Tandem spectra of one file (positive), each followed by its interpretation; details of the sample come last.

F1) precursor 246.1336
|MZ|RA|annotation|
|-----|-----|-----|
|200.1280|100|C10H18NO3+|
|228.1230|62|C11H18NO4+|
|86.0965|42|C5H12N+|
|246.1329|37|C11H20NO5+ precursor|
|182.1173|30|C10H16NO2+|
|131.0577|24||
|70.0653|12|C4H8N+|
|87.0315|11||
|218.1389|11|C10H20NO4+|
|84.0809|10|C5H10N+|
|72.0811|10|C4H10N+|
|210.1129|9|C11H16NO3+|
|164.1068|8|C10H14NO+|
|130.0859|8|C6H12NO2+|
|126.0550|7|C6H8NO2+|
|154.0501|6||
|201.1307|6||
|190.0709|6|C7H12NO5+|
|88.0392|6|C3H6NO2+|
|229.1261|5||
|108.0444|5|C6H6NO+|
|115.0866|5||
Interpretation: The ion is C11H20NO5+. tR 0.4 min.

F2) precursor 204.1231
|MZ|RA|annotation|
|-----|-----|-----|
|85.0285|100|C4H5O2+|
|158.1290|26||
|204.1212|22|C9H18NO4+ precursor|
|134.0814|16|C5H12NO3+|
|145.0497|16|C6H9O4+|
|84.0444|15|C4H6NO+|
|129.1386|15||
|112.1119|14|C7H14N+|
|60.0813|13|C3H10N+|
|126.0550|12|C6H8NO2+|
|84.0810|11|C5H10N+|
|138.0549|10|C7H8NO2+|
|71.0495|10|C4H7O+|
|70.0654|10|C4H8N+|
|86.0965|10|C5H12N+|
|71.0609|8||
|144.0654|8|C6H10NO3+|
|88.0873|8||
|144.1020|7|C7H14NO2+|
|158.1175|7|C8H16NO2+|
|57.0451|4||
|118.0862|4|C5H12NO2+|
Interpretation: The ion is C9H18NO4+. tR 0.4 min.

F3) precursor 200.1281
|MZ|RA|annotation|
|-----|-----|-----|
|200.1279|100|C10H18NO3+ precursor|
|84.0809|41|C5H10N+|
|86.0965|33|C5H12N+|
|74.0968|30|C4H12N+|
|98.0964|30|C6H12N+|
|72.0811|26|C4H10N+|
|70.0654|22|C4H8N+|
|100.0756|11|C5H10NO+|
|182.0925|11||
|173.1285|9||
|159.0274|9||
|129.1024|8||
|154.0975|7||
|153.1027|7||
|128.1074|7|C7H14NO+|
|126.0552|7|C6H8NO2+|
|155.0821|6||
|182.1175|6|C10H16NO2+|
|155.1169|5||
|89.0217|5||
|142.0866|5|C7H12NO2+|
|83.0602|5||
Interpretation: The ion is C10H18NO3+. tR 0.4 min.

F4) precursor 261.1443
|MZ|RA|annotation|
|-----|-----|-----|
|86.0965|100|C5H12N+|
|84.0809|26|C5H10N+|
|148.0604|22|C5H10NO4+|
|261.1452|10|C11H21N2O5+ precursor|
|129.1023|8|C6H13N2O+|
|147.1124|6|C6H15N2O2+|
|130.0865|6|C6H12NO2+|
|85.0287|6|C4H5O2+|
|130.0499|5|C5H8NO3+|
|87.0997|4||
|147.0764|3|C5H11N2O3+|
Interpretation: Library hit: Leu-Glu; C11H20N2O5; [M+H]+; CC(C)CC(N)C(=O)NC(CCC(=O)O)C(=O)O. Stereochemistry is not determined. Class: Organic acids and derivatives > Carboxylic acids and derivatives. tR 0.4 min.

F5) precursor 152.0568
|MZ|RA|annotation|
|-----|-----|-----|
|152.0567|100|C5H6N5O+ precursor|
|110.0349|17|C4H4N3O+|
|128.0454|6||
|135.0299|4|C5H3N4O+|
|136.0141|3||
|111.9684|2||
|134.0601|2||
|70.9420|1||
|109.0509|1|C4H5N4+|
|128.9864|1||
|129.9787|1||
Interpretation: The ion is C5H6N5O+. Likely class: Imidazopyrimidines. tR 0.5 min.

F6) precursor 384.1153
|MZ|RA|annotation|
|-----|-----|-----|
|252.0726|100|C9H10N5O4+ (piece *n1cnc2c(NC(CC(=O)O)C(=O)O)ncnc21)|
|234.0621|15|C9H8N5O3+|
|162.0773|10|C7H8N5+|
|384.1158|8|C14H18N5O8+ precursor|
|136.0616|8|C5H6N5+ protonated adenine|
|290.8676|4||
|70.0657|4|C4H8N+|
|205.9641|4||
|118.8765|4||
Interpretation: Best structure, with high confidence: S-N6-succinyladenosine, O=C(O)CC(Nc1ncnc2c1ncn2C1OC(CO)C(O)C1O)C(=O)O (C14H17N5O8, [M+H]+). tR 0.6 min.
Candidates for C14H17N5O8 [M+H]+, with the chance of each: S-N6-succinyladenosine, O=C(O)CC(Nc1ncnc2c1ncn2C1OC(CO)C(O)C1O)C(=O)O 0.93 | other 0.07

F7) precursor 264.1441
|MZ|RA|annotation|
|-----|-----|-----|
|200.1278|100|C10H18NO3+|
|228.1231|61|C11H18NO4+|
|246.1332|53|C11H20NO5+|
|132.0766|47||
|86.0966|40|C5H12N+|
|131.0576|23||
|166.0728|14||
|182.1183|14|C10H16NO2+|
|84.0809|12|C5H10N+|
|218.1385|12|C10H20NO4+|
|118.0860|9|C5H12NO2+|
|122.0712|9||
|264.1433|7|C11H22NO6+ precursor|
|85.0287|6|C4H5O2+|
|79.0196|6||
|69.0533|5||
Interpretation: Likely formula C11H21NO6 ([M+H]+, ion C11H22NO6+). tR 0.4 min.

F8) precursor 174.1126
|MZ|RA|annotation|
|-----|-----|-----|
|156.1020|100|C8H14NO2+|
|70.0655|28|C4H8N+|
|112.0759|23|C6H10NO+|
|174.1119|21|C8H16NO3+ precursor|
|116.0704|17|C5H10NO2+|
|128.1069|15|C7H14NO+|
|86.0966|14|C5H12N+|
|87.0553|12||
|84.0808|12|C5H10N+|
|60.0560|7||
|151.9374|5||
|130.0975|5||
|60.0448|5|C2H6NO+|
|158.0922|5||
|157.1057|4||
|132.0811|4||
|146.0599|4||
|72.0809|4||
|129.1105|3||
|100.0759|3||
Interpretation: Likely formula C8H15NO3 ([M+H]+, ion C8H16NO3+). tR 0.5 min.

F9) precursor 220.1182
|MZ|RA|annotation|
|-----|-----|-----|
|90.0550|100|C3H8NO2+|
|202.1073|30|C9H16NO4+|
|220.1181|28|C9H18NO5+ precursor|
|184.0969|23|C9H14NO3+|
|60.0448|16||
|116.0341|14|C4H6NO3+ (piece *C(O)=NCCC(=O)O)|
|86.0965|13|C5H12N+|
|132.1018|13||
|124.0757|11|C7H10NO+|
|85.0649|9|C5H9O+|
|98.0238|9|C4H4NO2+|
|142.0865|8|C7H12NO2+|
|103.0753|8|C5H11O2+ (piece *C(O)C(C)(C)CO)|
|72.0446|8|C3H6NO+|
|173.1279|7||
|95.0495|4|C6H7O+|
|69.0704|4|C5H9+|
|160.0976|3|C7H14NO3+ (piece *CN=C(O)C(O)C(C)(C)CO)|
|166.0867|3|C9H12NO2+|
|113.0602|3|C6H9O2+|
|59.0497|2|C3H7O+|
Interpretation: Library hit: pantothenic acid; C9H17NO5; [M+H]+; C(CC(=O)O)N=C(O)C(O)C(C)(C)CO. tR 0.5 min.

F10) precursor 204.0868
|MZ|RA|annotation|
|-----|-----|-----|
|85.0285|100|C4H5O2+|
|126.0550|26|C6H8NO2+|
|129.1384|23||
|158.1290|22||
|84.0444|21|C4H6NO+|
|112.1124|21||
|84.0809|20|C5H10N+|
|145.0495|19|C6H9O4+|
|70.0654|18|C4H8N+|
|134.0814|16|C5H12NO3+|
|144.0654|14|C6H10NO3+|
|60.0812|13|C3H10N+|
|86.0964|12|C5H12N+|
|158.1178|9||
|138.0549|7|C7H8NO2+|
|57.0452|7||
|71.0493|7|C4H7O+|
|71.0606|6||
|130.0858|5|C6H12NO2+|
|144.1022|5||
|60.0449|4||
|88.0867|4||
Interpretation: The ion is C8H14NO5+. tR 0.4 min.
Candidates for C8H13NO5 [M+H]+, with the chance of each: CC1=NC2C(O1)OC(CO)C(O)C2O 0.05 | N2-Acetyl-aminoadipate, CC(=O)NC(CCCC(=O)O)C(=O)O 0.04 | CC(=O)NC1C2OCC(O2)C(O)C1O 0.04 | other 0.87

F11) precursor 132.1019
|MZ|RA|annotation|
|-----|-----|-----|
|90.0549|100|C3H8NO2+|
|86.0965|50|C5H12N+|
|72.9373|6||
|113.9636|4||
|87.0553|4||
|87.0263|3||
|114.0661|2||
|90.9476|2||
|90.9032|2||
Interpretation: Likely formula C6H13NO2 ([M+H]+, ion C6H14NO2+). Likely class: Carboxylic acids and derivatives. tR 0.4 min.
Candidates for C6H13NO2 [M+H]+, with the chance of each: 2-(propan-2-ylamino)propanoic acid, CC(C)NC(C)C(=O)O 0.05 | Leucine, CC(C)CC(N)C(=O)O 0.05 | other 0.90

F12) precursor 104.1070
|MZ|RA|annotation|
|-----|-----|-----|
|104.1070|100|C5H14NO+ precursor|
|60.0812|20|C3H10N+ protonated trimethylamine|
|58.0656|11|C3H8N+ dimethyliminium|
|97.0076|10||
|61.0109|5||
|78.9970|2||
|62.9296|1||
|56.0499|1|C3H6N+|
|53.0391|1|C4H5+|
|54.0425|1||
|85.0536|1||
|95.0485|1||
|79.9219|1||
|52.9433|1||
Interpretation: Best structure, with high confidence: Choline, C[N+](C)(C)CCO (C5H14NO, [M]+). tR 0.6 min.
Candidates for C5H14NO [M]+, with the chance of each: Choline, C[N+](C)(C)CCO 0.93 | other 0.07

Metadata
Source: Rattus
MS platform: Q Exactive
Preparation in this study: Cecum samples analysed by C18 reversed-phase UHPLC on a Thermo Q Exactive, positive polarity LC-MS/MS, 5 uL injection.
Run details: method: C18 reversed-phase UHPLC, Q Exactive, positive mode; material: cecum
Dataset: SEED - Rat Cecum
